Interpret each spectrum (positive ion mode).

{"Spectrum": "S1", "Z": "1+", "PrecursorMz": 263.1643, "ions": {"263.164": [999, "precursor"], "245.154": [18, "C16H21O2+ (loss of H2O)"], "235.096": 14, "218.162": 27, "217.159": [148, "C15H21O+ (loss of CH2O2)"], "217.126": 21, "199.148": [52, "C15H19+ (loss of CH2O2 + H2O)"], "175.076": [22, "C11H11O2+ (loss of C5H12O)"], "173.132": [14, "C13H17+ (loss of C3H6O3)"], "167.107": [30, "C10H15O2+ (loss of C6H8O)"], "159.117": [31, "C12H15+"], "157.102": [17, "C12H13+"], "147.117": [21, "C11H15+"], "147.081": [23, "C10H11O+"], "145.101": [14, "C11H13+"], "143.085": [17, "C11H11+"], "139.112": [68, "C9H15O+"], "135.117": [24, "C10H15+"], "135.080": [17, "C9H11O+"], "133.101": [18, "C10H13+"], "131.085": [15, "C10H11+"], "123.117": [20, "C9H15+"], "121.101": [142, "C9H13+"], "119.086": [22, "C9H11+"], "109.101": [24, "C8H13+"], "109.065": [195, "C7H9O+"], "107.085": [31, "C8H11+"], "107.049": [16, "C7H7O+"], "105.070": [23, "C8H9+"], "97.065": [53, "C6H9O+"], "95.086": [40, "C7H11+"], "95.049": [82, "C6H7O+"], "93.070": [25, "C7H9+"], "81.070": [28, "C6H9+"], "79.054": [21, "C6H7+"], "67.055": [14, "C5H7+"]}}
C16H23O3+; most likely C16H22O3 as [M+H]+. No structure assigned. Estimated probability 0.97. Retention 3.5 min.

{"Spectrum": "S2", "Z": "1+", "PrecursorMz": 221.1537, "ions": {"221.154": [848, "precursor"], "204.147": 89, "203.143": [531, "C14H19O+ (loss of H2O)"], "193.158": [139, "C13H21O+ (loss of CO)"], "185.132": [319, "C14H17+ (loss of 2 H2O)"], "176.151": 112, "175.148": [691, "C13H19+ (loss of CH2O2)"], "175.112": [110, "C12H15O+ (loss of C2H6O)"], "165.091": [164, "C10H13O2+ (loss of C4H8)"], "162.136": 147, "161.132": [999, "C12H17+ (loss of C2H4O2)"], "161.096": [153, "C11H13O+ (loss of C3H8O)"], "159.117": [145, "C12H15+ (loss of C2H6O2)"], "151.075": [93, "C9H11O2+ (loss of C5H10)"], "147.117": [165, "C11H15+ (loss of C3H6O2)"], "147.080": [258, "C10H11O+ (loss of C4H10O)"], "143.085": [104, "C11H11+ (loss of C3H10O2)"], "137.096": [100, "C9H13O+ (loss of C5H8O)"], "135.080": [82, "C9H11O+ (loss of C5H10O)"], "133.101": [381, "C10H13+ (loss of C4H8O2)"], "129.070": 87, "123.080": [87, "C8H11O+ (loss of C6H10O)"], "121.101": [127, "C9H13+"], "120.089": 82, "119.085": [824, "C9H11+"], "109.101": [117, "C8H13+"], "107.085": [235, "C8H11+"], "105.070": [457, "C8H9+"], "95.085": [275, "C7H11+"], "93.070": [303, "C7H9+"], "91.054": [264, "C7H7+"], "81.070": [202, "C6H9+"], "79.054": [166, "C6H7+"], "69.070": [104, "C5H9+"], "67.055": [152, "C5H7+"], "55.055": [80, "C4H7+"]}}
The ion is C14H21O2+. Estimated probability 1.00. Retention 3.5 min.

{"Spectrum": "S3", "Z": "1+", "PrecursorMz": 365.1945, "ions": {"365.194": [999, "precursor"], "347.185": [100, "C20H27O5+ (loss of H2O)"], "331.190": 48, "329.174": [44, "C20H25O4+ (loss of 2 H2O)"], "319.190": [134, "C19H27O4+ (loss of CH2O2)"], "303.195": [39, "C19H27O3+ (loss of CH2O3)"], "301.179": [131, "C19H25O3+ (loss of CH2O2 + H2O)"], "293.210": [68, "C18H29O3+ (loss of C2O3)"], "285.184": [123, "C19H25O2+ (loss of CH4O4)"], "283.169": [113, "C19H23O2+ (loss of CH6O4)"], "273.185": [67, "C18H25O2+ (loss of C2H4O4)"], "267.174": [41, "C19H23O+ (loss of CH6O5)"], "255.174": [51, "C18H23O+"], "173.117": [37, "C9H17O3+"], "171.102": [35, "C9H15O3+"], "168.074": 67, "167.070": [88, "C9H11O3+"], "159.117": [66, "C12H15+"], "151.112": [35, "C10H15O+"], "149.096": [37, "C10H13O+"], "147.117": [35, "C11H15+"], "145.101": [34, "C11H13+"], "139.112": [52, "C9H15O+"], "135.080": [33, "C9H11O+"], "133.101": [44, "C10H13+"], "125.096": [48, "C8H13O+"], "121.101": [72, "C9H13+"], "119.086": [47, "C9H11+"], "109.101": [106, "C8H13+"], "107.085": [74, "C8H11+"], "105.070": [38, "C8H9+"], "95.086": [67, "C7H11+"], "93.070": [48, "C7H9+"], "83.086": [37, "C6H11+"], "81.070": [70, "C6H9+"], "67.055": [51, "C5H7+"]}}
C20H29O6+; most likely C20H28O6 as [M+H]+. No structure assigned. Estimated probability 0.73. Retention 3.6 min.

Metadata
Species: Mus musculus
MS platform: Q Exactive
Preparation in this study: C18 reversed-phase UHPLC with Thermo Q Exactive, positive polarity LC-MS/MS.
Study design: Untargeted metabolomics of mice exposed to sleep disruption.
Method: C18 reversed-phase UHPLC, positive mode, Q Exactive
Treatment: sleep disruption (group not specified)
Strain: C57BL/6N
Title: ONR MouseStudy
Keywords: Sleep disruption
